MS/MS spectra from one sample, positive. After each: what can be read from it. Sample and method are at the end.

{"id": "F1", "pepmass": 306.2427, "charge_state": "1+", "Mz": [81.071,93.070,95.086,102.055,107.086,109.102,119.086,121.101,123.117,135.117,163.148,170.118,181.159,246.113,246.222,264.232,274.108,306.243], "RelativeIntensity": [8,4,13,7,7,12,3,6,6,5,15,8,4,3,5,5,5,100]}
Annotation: Ion formula C19H32NO2+; adduct and structure open. Confidence 0.99. Retention time: 6.6 min.
Peak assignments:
81.071 C6H9+
93.070 C7H9+
95.086 C7H11+
102.055 C4H8NO2+
107.086 C8H11+ (C11H21NO2 lost)
109.102 C8H13+ (C11H19NO2 lost)
119.086 C9H11+ (C10H21NO2 lost)
121.101 C9H13+ (C10H19NO2 lost)
123.117 C9H15+ (C10H17NO2 lost)
135.117 C10H15+ (C9H17NO2 lost)
163.148 C12H19+ (C7H13NO2 lost)
170.118 C9H16NO2+ (C10H16 lost)
181.159 C12H21O+ (C7H11NO lost)
246.222 C17H28N+ (C2H4O2 lost)
264.232 C17H30NO+ (C2H2O lost)
306.243 C19H32NO2+ (precursor)

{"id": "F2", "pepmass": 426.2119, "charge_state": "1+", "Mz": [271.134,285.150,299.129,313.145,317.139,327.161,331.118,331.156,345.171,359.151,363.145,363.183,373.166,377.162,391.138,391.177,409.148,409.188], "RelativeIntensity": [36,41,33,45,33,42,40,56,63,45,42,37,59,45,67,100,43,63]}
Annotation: Likely formula C21H28O8 ([M+NH4]+, ion C21H32NO8+). Confidence 0.96. Retention time: 6.2 min.
Peak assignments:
285.150 C18H21O3+ (C3H11NO5 lost)
299.129 C18H19O4+ (C3H13NO4 lost)
313.145 C19H21O4+ (C2H11NO4 lost)
317.139 C18H21O5+ (C3H11NO3 lost)
327.161 C20H23O4+ (CH9NO4 lost)
331.118 C18H19O6+ (C3H13NO2 lost)
331.156 C19H23O5+ (C2H9NO3 lost)
345.171 C20H25O5+ (CH7NO3 lost)
359.151 C20H23O6+ (CH9NO2 lost)
363.145 C19H23O7+ (C2H9NO lost)
373.166 C21H25O6+ (2 H2O + NH3 lost)
391.177 C21H27O7+ (H2O + NH3 lost)
409.188 C21H29O8+ (NH3 lost)

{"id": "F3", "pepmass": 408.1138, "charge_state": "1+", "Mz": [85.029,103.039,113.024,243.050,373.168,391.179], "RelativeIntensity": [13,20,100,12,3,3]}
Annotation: Likely formula C15H18O12 ([M+NH4]+, ion C15H22NO12+). Confidence 0.98. Retention time: 6.4 min.
Peak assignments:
85.029 C4H5O2+
103.039 C4H7O3+
113.024 C5H5O3+
243.050 C10H11O7+ (C5H11NO5 lost)

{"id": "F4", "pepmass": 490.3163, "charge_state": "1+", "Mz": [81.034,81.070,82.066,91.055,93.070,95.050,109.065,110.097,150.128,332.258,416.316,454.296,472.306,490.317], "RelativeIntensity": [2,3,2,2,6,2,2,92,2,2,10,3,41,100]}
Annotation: Ion formula C28H44NO6+; adduct and structure open. Confidence 1.00. Retention time: 6.7 min.
Peak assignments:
93.070 C7H9+
110.097 C7H12N+
416.316 C26H42NO3+ (C2H2O3 lost)
472.306 C28H42NO5+ (H2O lost)
490.317 C28H44NO6+ (precursor)

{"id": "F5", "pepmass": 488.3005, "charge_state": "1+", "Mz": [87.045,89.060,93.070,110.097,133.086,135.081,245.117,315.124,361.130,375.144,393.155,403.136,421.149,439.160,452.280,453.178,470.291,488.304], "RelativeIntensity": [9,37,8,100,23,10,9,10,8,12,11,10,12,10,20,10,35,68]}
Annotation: Ion formula C28H42NO6+; adduct and structure open. Confidence 0.91. Retention time: 6.2 min.
Peak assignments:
87.045 C4H7O2+
93.070 C7H9+
110.097 C7H12N+
135.081 C9H11O+
315.124 C18H19O5+ (C10H23NO lost)
452.280 C28H38NO4+ (2 H2O lost)
470.291 C28H40NO5+ (H2O lost)
488.304 C28H42NO6+ (precursor)

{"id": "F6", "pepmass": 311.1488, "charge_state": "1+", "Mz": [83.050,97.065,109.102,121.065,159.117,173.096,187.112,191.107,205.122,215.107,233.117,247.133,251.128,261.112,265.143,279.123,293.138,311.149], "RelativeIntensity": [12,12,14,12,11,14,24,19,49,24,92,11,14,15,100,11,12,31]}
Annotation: Likely formula C16H22O6 ([M+H]+, ion C16H23O6+). Confidence 0.98. Retention time: 6.3 min.
Peak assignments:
83.050 C5H7O+
97.065 C6H9O+
109.102 C8H13+
121.065 C8H9O+ (C8H14O5 lost)
159.117 C12H15+ (C4H8O6 lost)
173.096 C12H13O+ (C4H10O5 lost)
187.112 C13H15O+ (C3H8O5 lost)
191.107 C12H15O2+ (C4H8O4 lost)
205.122 C13H17O2+ (C3H6O4 lost)
215.107 C14H15O2+ (C2H8O4 lost)
233.117 C14H17O3+ (C2H6O3 lost)
247.133 C15H19O3+ (CH2O2 + H2O lost)
251.128 C14H19O4+ (C2H4O2 lost)
265.143 C15H21O4+ (CH2O2 lost)
279.123 C15H19O5+ (CH4O lost)
311.149 C16H23O6+ (precursor)

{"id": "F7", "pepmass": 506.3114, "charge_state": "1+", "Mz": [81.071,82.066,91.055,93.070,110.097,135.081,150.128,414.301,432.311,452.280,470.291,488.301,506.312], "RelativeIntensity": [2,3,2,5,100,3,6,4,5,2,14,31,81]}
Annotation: Tentative composition C28H44NO7+. Confidence 0.86. Retention time: 6.3 min.
Peak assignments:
93.070 C7H9+
110.097 C7H12N+
150.128 C10H16N+
470.291 C28H40NO5+ (2 H2O lost)
488.301 C28H42NO6+ (H2O lost)
506.312 C28H44NO7+ (precursor)

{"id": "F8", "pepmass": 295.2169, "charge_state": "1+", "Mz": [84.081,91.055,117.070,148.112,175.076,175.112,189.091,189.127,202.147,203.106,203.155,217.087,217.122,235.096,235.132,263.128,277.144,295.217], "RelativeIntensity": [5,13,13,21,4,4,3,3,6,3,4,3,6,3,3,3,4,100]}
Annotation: Ion formula C20H27N2+; adduct and structure open. Confidence 0.99. Retention time: 6.7 min.
Peak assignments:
84.081 C5H10N+
91.055 C7H7+
117.070 C9H9+ (C11H18N2 lost)
148.112 C10H14N+ (C10H13N lost)
202.147 C13H18N2+•
203.155 C13H19N2+ (C7H8 lost)
295.217 C20H27N2+ (precursor)

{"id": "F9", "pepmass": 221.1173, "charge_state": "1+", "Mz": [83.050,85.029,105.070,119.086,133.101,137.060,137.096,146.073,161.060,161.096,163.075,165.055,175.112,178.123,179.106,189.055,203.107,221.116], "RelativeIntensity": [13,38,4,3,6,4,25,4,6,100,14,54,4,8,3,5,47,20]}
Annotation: Ion formula C13H17O3+; adduct and structure open. Confidence 1.00. Retention time: 6.6 min.
Peak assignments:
83.050 C5H7O+ (C8H10O2 lost)
85.029 C4H5O2+ (C9H12O lost)
133.101 C10H13+ (C3H4O3 lost)
137.096 C9H13O+ (C4H4O2 lost)
161.060 C10H9O2+ (C3H8O lost)
161.096 C11H13O+ (C2H4O2 lost)
163.075 C10H11O2+ (C3H6O lost)
165.055 C9H9O3+ (C4H8 lost)
203.107 C13H15O2+ (H2O lost)
221.116 C13H17O3+ (precursor)

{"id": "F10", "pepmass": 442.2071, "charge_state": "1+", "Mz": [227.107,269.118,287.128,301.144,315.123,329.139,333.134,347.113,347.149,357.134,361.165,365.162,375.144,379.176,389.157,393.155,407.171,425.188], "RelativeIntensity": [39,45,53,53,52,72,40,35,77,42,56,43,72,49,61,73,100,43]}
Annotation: Likely formula C21H28O9 ([M+NH4]+, ion C21H32NO9+). Confidence 0.98. Retention time: 6.4 min.
Peak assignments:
227.107 C15H15O2+
301.144 C18H21O4+ (C3H11NO5 lost)
315.123 C18H19O5+ (C3H13NO4 lost)
329.139 C19H21O5+ (C2H11NO4 lost)
333.134 C18H21O6+ (C3H11NO3 lost)
347.149 C19H23O6+ (C2H9NO3 lost)
357.134 C20H21O6+ (CH11NO3 lost)
361.165 C20H25O6+ (CH7NO3 lost)
365.162 C19H25O7+ (C2H7NO2 lost)
375.144 C20H23O7+ (CH9NO2 lost)
379.176 C20H27O7+ (CH5NO2 lost)
393.155 C20H25O8+ (CH7NO lost)
407.171 C21H27O8+ (H2O + NH3 lost)

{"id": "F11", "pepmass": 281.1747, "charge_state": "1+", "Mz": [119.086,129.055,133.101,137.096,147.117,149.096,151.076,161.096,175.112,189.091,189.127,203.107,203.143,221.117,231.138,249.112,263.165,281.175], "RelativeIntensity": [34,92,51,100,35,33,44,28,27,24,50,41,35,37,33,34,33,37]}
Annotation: Ion formula C16H25O4+; adduct and structure open. Confidence 1.00. Retention time: 6.5 min.
Peak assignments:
119.086 C9H11+ (C7H14O4 lost)
129.055 C6H9O3+ (C10H16O lost)
133.101 C10H13+ (C6H12O4 lost)
137.096 C9H13O+ (C7H12O3 lost)
147.117 C11H15+ (C5H10O4 lost)
149.096 C10H13O+ (C6H12O3 lost)
151.076 C9H11O2+ (C7H14O2 lost)
161.096 C11H13O+ (C5H12O3 lost)
175.112 C12H15O+ (C4H10O3 lost)
189.127 C13H17O+ (C3H8O3 lost)
203.107 C13H15O2+ (C3H10O2 lost)
203.143 C14H19O+ (C2H6O3 lost)
231.138 C15H19O2+ (CH6O2 lost)
263.165 C16H23O3+ (H2O lost)
281.175 C16H25O4+ (precursor)

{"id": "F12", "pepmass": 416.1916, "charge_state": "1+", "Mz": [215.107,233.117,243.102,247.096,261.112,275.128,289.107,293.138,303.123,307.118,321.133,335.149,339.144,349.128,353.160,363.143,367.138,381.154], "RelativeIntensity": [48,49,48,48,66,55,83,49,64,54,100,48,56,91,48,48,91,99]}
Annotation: Likely formula C19H26O9 ([M+NH4]+, ion C19H30NO9+). Confidence 0.99. Retention time: 6.6 min.
Peak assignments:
215.107 C14H15O2+
233.117 C14H17O3+ (C5H13NO6 lost)
275.128 C16H19O4+ (C3H11NO5 lost)
289.107 C16H17O5+ (C3H13NO4 lost)
293.138 C16H21O5+ (C3H9NO4 lost)
303.123 C17H19O5+ (C2H11NO4 lost)
307.118 C16H19O6+ (C3H11NO3 lost)
321.133 C17H21O6+ (C2H9NO3 lost)
335.149 C18H23O6+ (CH7NO3 lost)
339.144 C17H23O7+ (C2H7NO2 lost)
353.160 C18H25O7+ (CH5NO2 lost)

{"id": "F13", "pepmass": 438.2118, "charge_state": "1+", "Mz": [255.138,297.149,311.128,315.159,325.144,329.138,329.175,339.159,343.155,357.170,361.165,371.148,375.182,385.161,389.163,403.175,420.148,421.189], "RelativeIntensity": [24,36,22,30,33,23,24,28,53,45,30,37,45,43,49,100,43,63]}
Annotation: Likely formula C22H28O8 ([M+NH4]+, ion C22H32NO8+). Class: Prenol lipids. Confidence 0.96. Retention time: 6.9 min.
Peak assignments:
255.138 C17H19O2+ (C5H13NO6 lost)
297.149 C19H21O3+ (C3H11NO5 lost)
311.128 C19H19O4+ (C3H13NO4 lost)
315.159 C19H23O4+ (C3H9NO4 lost)
325.144 C20H21O4+ (C2H11NO4 lost)
329.175 C20H25O4+ (C2H7NO4 lost)
343.155 C20H23O5+ (C2H9NO3 lost)
357.170 C21H25O5+ (CH7NO3 lost)
361.165 C20H25O6+ (C2H7NO2 lost)
375.182 C21H27O6+ (CH5NO2 lost)
403.175 C22H27O7+ (H2O + NH3 lost)

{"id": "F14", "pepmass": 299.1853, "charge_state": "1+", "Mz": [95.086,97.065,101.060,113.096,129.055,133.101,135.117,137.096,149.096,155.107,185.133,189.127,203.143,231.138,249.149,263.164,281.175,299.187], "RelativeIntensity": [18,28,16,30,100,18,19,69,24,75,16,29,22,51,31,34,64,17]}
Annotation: Ion formula C16H27O5+; adduct and structure open. Confidence 1.00. Retention time: 6.6 min.
Peak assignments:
95.086 C7H11+
97.065 C6H9O+
101.060 C5H9O2+ (C11H18O3 lost)
113.096 C7H13O+ (C9H14O4 lost)
129.055 C6H9O3+ (C10H18O2 lost)
133.101 C10H13+ (C6H14O5 lost)
135.117 C10H15+ (C6H12O5 lost)
137.096 C9H13O+ (C7H14O4 lost)
149.096 C10H13O+ (C6H14O4 lost)
155.107 C9H15O2+ (C7H12O3 lost)
185.133 C14H17+ (C2H10O5 lost)
189.127 C13H17O+ (C3H10O4 lost)
203.143 C14H19O+ (C2H8O4 lost)
231.138 C15H19O2+ (CH8O3 lost)
249.149 C15H21O3+ (CH6O2 lost)
263.164 C16H23O3+ (2 H2O lost)
299.187 C16H27O5+ (precursor)

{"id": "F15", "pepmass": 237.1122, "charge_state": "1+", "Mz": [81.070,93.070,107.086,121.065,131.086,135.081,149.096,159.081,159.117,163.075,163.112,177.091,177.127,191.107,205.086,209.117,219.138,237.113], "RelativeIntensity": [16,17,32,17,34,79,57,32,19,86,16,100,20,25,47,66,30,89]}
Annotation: Ion formula C13H17O4+; adduct and structure open. Confidence 1.00. Retention time: 6.5 min.
Peak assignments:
81.070 C6H9+ (C7H8O4 lost)
93.070 C7H9+ (C6H8O4 lost)
107.086 C8H11+ (C5H6O4 lost)
121.065 C8H9O+ (C5H8O3 lost)
131.086 C10H11+ (C3H6O4 lost)
135.081 C9H11O+ (C4H6O3 lost)
149.096 C10H13O+ (C3H4O3 lost)
159.081 C11H11O+ (C2H6O3 lost)
159.117 C12H15+ (CH2O4 lost)
163.075 C10H11O2+ (C3H6O2 lost)
163.112 C11H15O+ (C2H2O3 lost)
177.091 C11H13O2+ (C2H4O2 lost)
191.107 C12H15O2+ (CH2O2 lost)
205.086 C12H13O3+ (CH4O lost)
209.117 C12H17O3+ (CO lost)
237.113 C13H17O4+ (precursor)

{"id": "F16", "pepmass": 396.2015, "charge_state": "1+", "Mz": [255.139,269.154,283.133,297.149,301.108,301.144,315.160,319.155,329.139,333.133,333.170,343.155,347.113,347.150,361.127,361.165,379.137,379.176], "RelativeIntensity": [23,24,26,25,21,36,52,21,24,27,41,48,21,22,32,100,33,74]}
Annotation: Likely formula C20H26O7 ([M+NH4]+, ion C20H30NO7+). Confidence 0.96. Retention time: 6.4 min.
Peak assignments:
255.139 C17H19O2+ (C3H11NO5 lost)
269.154 C18H21O2+ (C2H9NO5 lost)
283.133 C18H19O3+ (C2H11NO4 lost)
297.149 C19H21O3+ (CH9NO4 lost)
301.108 C17H17O5+ (C3H13NO2 lost)
301.144 C18H21O4+ (C2H9NO3 lost)
315.160 C19H23O4+ (CH7NO3 lost)
319.155 C18H23O5+ (C2H7NO2 lost)
329.139 C19H21O5+ (CH9NO2 lost)
333.133 C18H21O6+ (C2H9NO lost)
333.170 C19H25O5+ (CH5NO2 lost)
343.155 C20H23O5+ (2 H2O + NH3 lost)
347.150 C19H23O6+ (CH7NO lost)
361.165 C20H25O6+ (H2O + NH3 lost)
379.176 C20H27O7+ (NH3 lost)

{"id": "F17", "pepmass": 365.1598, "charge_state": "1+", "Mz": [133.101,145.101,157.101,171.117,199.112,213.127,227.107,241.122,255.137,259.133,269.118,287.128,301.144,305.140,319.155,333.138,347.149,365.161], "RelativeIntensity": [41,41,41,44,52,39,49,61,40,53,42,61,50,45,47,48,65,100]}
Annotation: Ion formula C19H25O7+; adduct and structure open. Confidence 1.00. Retention time: 6.2 min.
Peak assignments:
133.101 C10H13+
145.101 C11H13+
157.101 C12H13+
171.117 C13H15+ (C6H10O7 lost)
199.112 C14H15O+ (C5H10O6 lost)
213.127 C15H17O+ (C4H8O6 lost)
227.107 C15H15O2+ (C4H10O5 lost)
241.122 C16H17O2+ (C3H8O5 lost)
259.133 C16H19O3+ (C3H6O4 lost)
269.118 C17H17O3+ (C2H8O4 lost)
287.128 C17H19O4+ (C2H6O3 lost)
301.144 C18H21O4+ (CH2O2 + H2O lost)
305.140 C17H21O5+ (C2H4O2 lost)
319.155 C18H23O5+ (CH2O2 lost)
347.149 C19H23O6+ (H2O lost)
365.161 C19H25O7+ (precursor)

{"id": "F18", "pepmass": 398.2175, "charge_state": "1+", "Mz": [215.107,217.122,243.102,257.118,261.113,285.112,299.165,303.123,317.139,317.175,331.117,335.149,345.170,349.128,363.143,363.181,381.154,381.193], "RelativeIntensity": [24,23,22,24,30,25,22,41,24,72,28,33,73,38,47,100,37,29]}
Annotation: Likely formula C20H28O7 ([M+NH4]+, ion C20H32NO7+). Confidence 0.98. Retention time: 6.5 min.
Peak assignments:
215.107 C14H15O2+ (C6H17NO5 lost)
217.122 C14H17O2+ (C6H15NO5 lost)
285.112 C17H17O4+ (C3H15NO3 lost)
299.165 C19H23O3+ (CH9NO4 lost)
303.123 C17H19O5+ (C3H13NO2 lost)
317.139 C18H21O5+ (C2H11NO2 lost)
317.175 C19H25O4+ (CH7NO3 lost)
335.149 C18H23O6+ (C2H9NO lost)
363.181 C20H27O6+ (H2O + NH3 lost)
381.193 C20H29O7+ (NH3 lost)

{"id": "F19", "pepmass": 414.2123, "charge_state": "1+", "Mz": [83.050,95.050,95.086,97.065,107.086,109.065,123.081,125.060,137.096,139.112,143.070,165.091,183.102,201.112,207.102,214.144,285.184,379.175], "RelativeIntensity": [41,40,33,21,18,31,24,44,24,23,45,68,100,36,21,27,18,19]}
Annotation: Ion formula C20H32NO8+; adduct and structure open. Confidence 1.00. Retention time: 7.0 min.
Peak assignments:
83.050 C5H7O+
95.050 C6H7O+
95.086 C7H11+
97.065 C6H9O+
107.086 C8H11+
109.065 C7H9O+
123.081 C8H11O+
125.060 C7H9O2+
137.096 C9H13O+
139.112 C9H15O+
143.070 C7H11O3+
165.091 C10H13O2+
183.102 C10H15O3+
207.102 C12H15O3+
214.144 C11H20NO3+
379.175 C20H27O7+ (H2O + NH3 lost)

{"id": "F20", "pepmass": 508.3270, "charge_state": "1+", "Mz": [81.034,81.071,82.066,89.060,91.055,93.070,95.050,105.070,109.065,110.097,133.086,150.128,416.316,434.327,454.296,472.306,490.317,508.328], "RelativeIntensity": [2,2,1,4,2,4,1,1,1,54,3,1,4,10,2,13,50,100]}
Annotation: Ion formula C28H46NO7+; adduct and structure open. Confidence 1.00. Retention time: 6.3 min.
Peak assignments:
93.070 C7H9+
110.097 C7H12N+
416.316 C26H42NO3+ (C2H4O4 lost)
434.327 C26H44NO4+ (C2H2O3 lost)
490.317 C28H44NO6+ (H2O lost)
508.328 C28H46NO7+ (precursor)

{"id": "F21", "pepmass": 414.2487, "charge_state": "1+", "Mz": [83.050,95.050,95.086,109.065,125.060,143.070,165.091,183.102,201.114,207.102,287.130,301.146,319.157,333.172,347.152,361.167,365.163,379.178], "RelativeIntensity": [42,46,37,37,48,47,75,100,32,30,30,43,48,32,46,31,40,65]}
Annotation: Likely formula C21H32O7 ([M+NH4]+, ion C21H36NO7+). Confidence 0.92. Retention time: 7.0 min.
Peak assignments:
83.050 C5H7O+
95.050 C6H7O+
95.086 C7H11+
109.065 C7H9O+
125.060 C7H9O2+
143.070 C7H11O3+
165.091 C10H13O2+
183.102 C10H15O3+
201.114 C10H17O4+
207.102 C12H15O3+

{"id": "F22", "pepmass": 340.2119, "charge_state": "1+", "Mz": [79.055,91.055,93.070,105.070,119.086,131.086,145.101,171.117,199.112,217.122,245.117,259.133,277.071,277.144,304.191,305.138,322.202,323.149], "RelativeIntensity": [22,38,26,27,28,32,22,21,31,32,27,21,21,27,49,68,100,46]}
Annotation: Ion formula C18H30NO5+; adduct and structure open. Confidence 0.99. Retention time: 6.2 min.
Peak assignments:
79.055 C6H7+
91.055 C7H7+
93.070 C7H9+
105.070 C8H9+
119.086 C9H11+
131.086 C10H11+
145.101 C11H13+ (C7H17NO5 lost)
171.117 C13H15+ (C5H15NO5 lost)
245.117 C15H17O3+ (C3H13NO2 lost)
259.133 C16H19O3+ (C2H11NO2 lost)
277.144 C16H21O4+ (C2H9NO lost)
304.191 C18H26NO3+ (2 H2O lost)
322.202 C18H28NO4+ (H2O lost)

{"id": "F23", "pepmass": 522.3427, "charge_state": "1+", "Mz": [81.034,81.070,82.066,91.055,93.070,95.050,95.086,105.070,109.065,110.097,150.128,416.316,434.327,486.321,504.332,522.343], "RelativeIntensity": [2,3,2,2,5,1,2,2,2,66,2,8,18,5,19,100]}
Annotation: Ion formula C29H48NO7+; adduct and structure open. Confidence 0.99. Retention time: 6.9 min.
Peak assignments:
81.070 C6H9+
93.070 C7H9+
110.097 C7H12N+
504.332 C29H46NO6+ (H2O lost)
522.343 C29H48NO7+ (precursor)

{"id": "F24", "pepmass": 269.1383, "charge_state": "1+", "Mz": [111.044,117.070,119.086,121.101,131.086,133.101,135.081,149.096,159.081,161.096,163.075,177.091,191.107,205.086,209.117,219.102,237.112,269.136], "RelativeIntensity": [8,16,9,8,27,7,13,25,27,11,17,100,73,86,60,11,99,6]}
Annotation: Ion formula C14H21O5+; adduct and structure open. Confidence 1.00. Retention time: 6.4 min.
Peak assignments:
111.044 C6H7O2+ (C8H14O3 lost)
117.070 C9H9+ (C5H12O5 lost)
119.086 C9H11+ (C5H10O5 lost)
121.101 C9H13+ (C5H8O5 lost)
131.086 C10H11+ (C4H10O5 lost)
133.101 C10H13+ (C4H8O5 lost)
135.081 C9H11O+ (C5H10O4 lost)
149.096 C10H13O+ (C4H8O4 lost)
159.081 C11H11O+ (C3H10O4 lost)
161.096 C11H13O+ (C3H8O4 lost)
163.075 C10H11O2+ (C4H10O3 lost)
177.091 C11H13O2+ (C3H8O3 lost)
191.107 C12H15O2+ (C2H6O3 lost)
205.086 C12H13O3+ (C2H8O2 lost)
209.117 C12H17O3+ (C2H4O2 lost)
219.102 C13H15O3+ (CH6O2 lost)
237.112 C13H17O4+ (CH4O lost)
269.136 C14H21O5+ (precursor)

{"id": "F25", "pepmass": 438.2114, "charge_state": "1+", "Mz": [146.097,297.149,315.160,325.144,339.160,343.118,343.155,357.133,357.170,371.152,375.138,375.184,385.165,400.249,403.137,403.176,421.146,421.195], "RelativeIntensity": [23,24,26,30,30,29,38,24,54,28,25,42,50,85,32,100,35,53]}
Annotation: Ion formula C22H32NO8+; adduct and structure open. Confidence 0.99. Retention time: 6.2 min.
Peak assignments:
297.149 C19H21O3+ (C3H11NO5 lost)
315.160 C19H23O4+ (C3H9NO4 lost)
325.144 C20H21O4+ (C2H11NO4 lost)
339.160 C21H23O4+ (CH9NO4 lost)
343.155 C20H23O5+ (C2H9NO3 lost)
357.170 C21H25O5+ (CH7NO3 lost)
385.165 C22H25O6+ (2 H2O + NH3 lost)
403.176 C22H27O7+ (H2O + NH3 lost)

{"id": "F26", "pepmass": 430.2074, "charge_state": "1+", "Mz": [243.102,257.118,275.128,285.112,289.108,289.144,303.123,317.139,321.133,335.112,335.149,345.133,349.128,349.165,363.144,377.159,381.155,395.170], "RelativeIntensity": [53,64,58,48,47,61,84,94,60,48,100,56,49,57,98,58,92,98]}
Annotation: Likely formula C20H28O9 ([M+NH4]+, ion C20H32NO9+). Confidence 1.00. Retention time: 6.6 min.
Peak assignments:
285.112 C17H17O4+ (C3H15NO5 lost)
289.144 C17H21O4+ (C3H11NO5 lost)
303.123 C17H19O5+ (C3H13NO4 lost)
317.139 C18H21O5+ (C2H11NO4 lost)
321.133 C17H21O6+ (C3H11NO3 lost)
335.149 C18H23O6+ (C2H9NO3 lost)
349.165 C19H25O6+ (CH7NO3 lost)
381.155 C19H25O8+ (CH7NO lost)

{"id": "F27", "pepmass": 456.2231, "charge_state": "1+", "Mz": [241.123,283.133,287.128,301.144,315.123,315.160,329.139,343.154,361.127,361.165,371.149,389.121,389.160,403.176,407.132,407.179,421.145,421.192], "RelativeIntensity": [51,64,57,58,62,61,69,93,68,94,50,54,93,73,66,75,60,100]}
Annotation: Not annotated. Retention time: 6.8 min.

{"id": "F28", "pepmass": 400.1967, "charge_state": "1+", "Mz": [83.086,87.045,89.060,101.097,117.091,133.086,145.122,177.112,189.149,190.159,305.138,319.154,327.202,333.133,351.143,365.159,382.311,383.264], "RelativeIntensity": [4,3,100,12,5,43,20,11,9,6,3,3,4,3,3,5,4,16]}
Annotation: Likely formula C19H26O8 ([M+NH4]+, ion C19H30NO8+). Confidence 0.96. Retention time: 6.3 min.
Peak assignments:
89.060 C4H9O2+
101.097 C6H13O+
117.091 C6H13O2+
133.086 C6H13O3+
145.122 C8H17O2+
177.112 C8H17O4+
189.149 C10H21O3+
190.159 C13H20N+

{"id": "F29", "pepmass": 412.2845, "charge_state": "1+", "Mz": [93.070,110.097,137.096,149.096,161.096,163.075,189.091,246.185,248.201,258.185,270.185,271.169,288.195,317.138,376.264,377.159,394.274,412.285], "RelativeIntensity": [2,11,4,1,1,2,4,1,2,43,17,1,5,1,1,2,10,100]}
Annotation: Ion formula C26H38NO3+; adduct and structure open. Confidence 0.97. Retention time: 6.7 min.
Peak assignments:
93.070 C7H9+
110.097 C7H12N+
137.096 C9H13O+
189.091 C12H13O2+
258.185 C17H24NO+ (C9H14O2 lost)
412.285 C26H38NO3+ (precursor)

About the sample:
Source given for the study: environmental samples
MS platform: Q Exactive
Preparation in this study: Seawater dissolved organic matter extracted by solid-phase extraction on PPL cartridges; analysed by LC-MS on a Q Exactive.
Extract: solid-phase extraction, PPL cartridge
Setting: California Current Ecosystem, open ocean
Material: seawater dissolved organic matter
Study: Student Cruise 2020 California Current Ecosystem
